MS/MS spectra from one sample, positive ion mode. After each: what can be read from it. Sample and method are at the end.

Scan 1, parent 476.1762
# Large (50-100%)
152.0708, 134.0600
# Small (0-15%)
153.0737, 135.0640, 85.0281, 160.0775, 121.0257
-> The ion is C20H30NO12+. RT 110 s.
Annotated peaks: 85.0281: C4H5O2+; 134.0600: C8H8NO+; 152.0708: C8H10NO2+

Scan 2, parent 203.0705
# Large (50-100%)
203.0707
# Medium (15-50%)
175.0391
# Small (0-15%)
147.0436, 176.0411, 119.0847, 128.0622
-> The ion is C12H11O3+. Class: Coumarins and derivatives. Possibly formed in the source. RT 125 s.
Annotated peaks: 119.0847: C9H11+ (loss of C3O3); 147.0436: C9H7O2+ (loss of C3H4O); 175.0391: C10H7O3+ (loss of C2H4); 203.0707: C12H11O3+ (precursor)

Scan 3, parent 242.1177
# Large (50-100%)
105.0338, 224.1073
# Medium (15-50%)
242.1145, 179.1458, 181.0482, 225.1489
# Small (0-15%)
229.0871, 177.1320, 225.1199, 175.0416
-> The ion is C15H16NO2+. Class: Benzene and substituted derivatives. Possibly formed in the source. RT 137 s.
Annotated peaks: 105.0338: C7H5O+; 224.1073: C15H14NO+ (loss of H2O)

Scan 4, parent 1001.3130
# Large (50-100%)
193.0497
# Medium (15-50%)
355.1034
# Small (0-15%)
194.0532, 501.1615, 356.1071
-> The ion is C44H57O26+. Class: Coumarins and derivatives. RT 98 s.
Ranked candidates for C22H28O13 [2M+H]+: COc1cc2ccc(=O)oc2cc1OC1OC(COC2OC(C)C(O)C(O)C2O)C(O)C(O)C1O 30%; none of these 70%
Annotated peaks: 193.0497: C10H9O4+; 355.1034: C16H19O9+; 501.1615: C22H29O13+

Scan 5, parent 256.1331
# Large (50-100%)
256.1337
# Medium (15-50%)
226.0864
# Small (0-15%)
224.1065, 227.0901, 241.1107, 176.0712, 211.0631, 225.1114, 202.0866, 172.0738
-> The ion is C16H18NO2+. Class: Quinolines and derivatives. RT 104 s.
Ranked candidates for C16H17NO2 [M+H]+: N-Methylschinifoline, C=C(C)C=Cc1c(OC)c2ccccc2n(C)c1=O 13%; none of these 87%
Annotated peaks: 176.0712: C10H10NO2+ (loss of C6H8); 202.0866: C12H12NO2+ (loss of C4H6); 224.1065: C15H14NO+ (loss of CH4O); 226.0864: C14H12NO2+ (loss of C2H6); 241.1107: C15H15NO2+•; 256.1337: C16H18NO2+ (precursor)

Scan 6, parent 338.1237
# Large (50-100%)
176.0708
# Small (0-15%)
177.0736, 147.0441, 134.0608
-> Ion C16H20NO7+, likely [M+H]+ of C16H19NO7; structure open. RT 100 s.
Ranked candidates for C16H19NO7 [M+H]+: Cn1c(=O)cc(OC2OC(CO)C(O)C(O)C2O)c2ccccc21 (in silico) 14%; none of these 86%
Annotated peaks: 134.0608: C8H8NO+; 147.0441: C9H7O2+; 176.0708: C10H10NO2+

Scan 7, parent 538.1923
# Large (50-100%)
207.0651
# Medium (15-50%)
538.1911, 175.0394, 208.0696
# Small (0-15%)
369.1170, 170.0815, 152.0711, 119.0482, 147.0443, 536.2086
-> The ion is C25H32NO12+. RT 115 s.
Annotated peaks: 147.0443: C9H7O2+; 152.0711: C8H10NO2+; 170.0815: C8H12NO3+; 175.0394: C10H7O3+; 207.0651: C11H11O4+; 538.1911: C25H32NO12+ (precursor)

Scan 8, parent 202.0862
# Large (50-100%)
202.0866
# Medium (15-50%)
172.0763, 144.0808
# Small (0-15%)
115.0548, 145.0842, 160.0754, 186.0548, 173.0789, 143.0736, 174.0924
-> The ion is C12H12NO2+. RT 104 s.
Annotated peaks: 115.0548: C9H7+ (loss of C3H5NO2); 144.0808: C10H10N+ (loss of C2H2O2); 160.0754: C10H10NO+ (loss of C2H2O); 172.0763: C11H10NO+ (loss of CH2O); 174.0924: C11H12NO+ (loss of CO); 186.0548: C11H8NO2+ (loss of CH4); 202.0866: C12H12NO2+ (precursor)

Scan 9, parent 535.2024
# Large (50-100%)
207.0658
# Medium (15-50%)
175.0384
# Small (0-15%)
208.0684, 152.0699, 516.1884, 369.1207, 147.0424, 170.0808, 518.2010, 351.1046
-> Level 4: C23H25F3N8O4 | [M+H]+. RT 117 s.

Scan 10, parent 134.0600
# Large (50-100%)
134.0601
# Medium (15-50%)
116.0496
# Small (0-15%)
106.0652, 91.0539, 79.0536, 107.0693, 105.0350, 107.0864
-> The ion is C8H8NO+. RT 126 s.
Ranked candidates: Isoindolin-1-one, OC1=NCc2ccccc21 as [M+H]+ 12%; 2-Oxindole, O=C1Cc2ccccc2N1 as [M+H]+ 7%; N-Methylanthranilic Acid, CNc1ccccc1C(=O)O as [M+H-H2O]+ 5%; none of these 76%
Annotated peaks: 79.0536: C6H7+ (loss of C2HNO); 91.0539: C7H7+ (loss of HNCO); 106.0652: C7H8N+ (loss of CO); 116.0496: C8H6N+ (loss of H2O); 134.0601: C8H8NO+ (precursor)

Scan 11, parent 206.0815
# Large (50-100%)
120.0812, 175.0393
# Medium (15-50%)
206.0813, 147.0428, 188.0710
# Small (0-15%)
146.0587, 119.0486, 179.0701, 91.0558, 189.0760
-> The ion is C11H12NO3+. Possibly formed in the source. RT 117 s.
Annotated peaks: 119.0486: C8H7O+ (loss of C3H5NO2); 120.0812: C8H10N+ (loss of C3H2O3); 175.0393: C10H7O3+ (loss of CH5N); 179.0701: C10H11O3+ (loss of HCN); 188.0710: C11H10NO2+ (loss of H2O); 206.0813: C11H12NO3+ (precursor)

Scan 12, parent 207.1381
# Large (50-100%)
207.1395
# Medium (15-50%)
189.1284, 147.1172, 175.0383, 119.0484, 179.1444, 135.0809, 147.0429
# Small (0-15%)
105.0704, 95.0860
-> The ion is C13H19O2+. Possibly formed in the source. RT 132 s.
Annotated peaks: 95.0860: C7H11+; 105.0704: C8H9+; 119.0484: C8H7O+ (loss of C5H12O); 135.0809: C9H11O+ (loss of C4H8O); 147.1172: C11H15+ (loss of C2H4O2); 189.1284: C13H17O+ (loss of H2O); 207.1395: C13H19O2+ (precursor)

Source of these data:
Organism: Citrus sinensis
Mass spectrometer: maXis 4G
Preparation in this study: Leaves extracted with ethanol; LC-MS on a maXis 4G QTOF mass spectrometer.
Material: leaf
Method: maXis 4G LC-MS
Extract: ethanol
Dataset: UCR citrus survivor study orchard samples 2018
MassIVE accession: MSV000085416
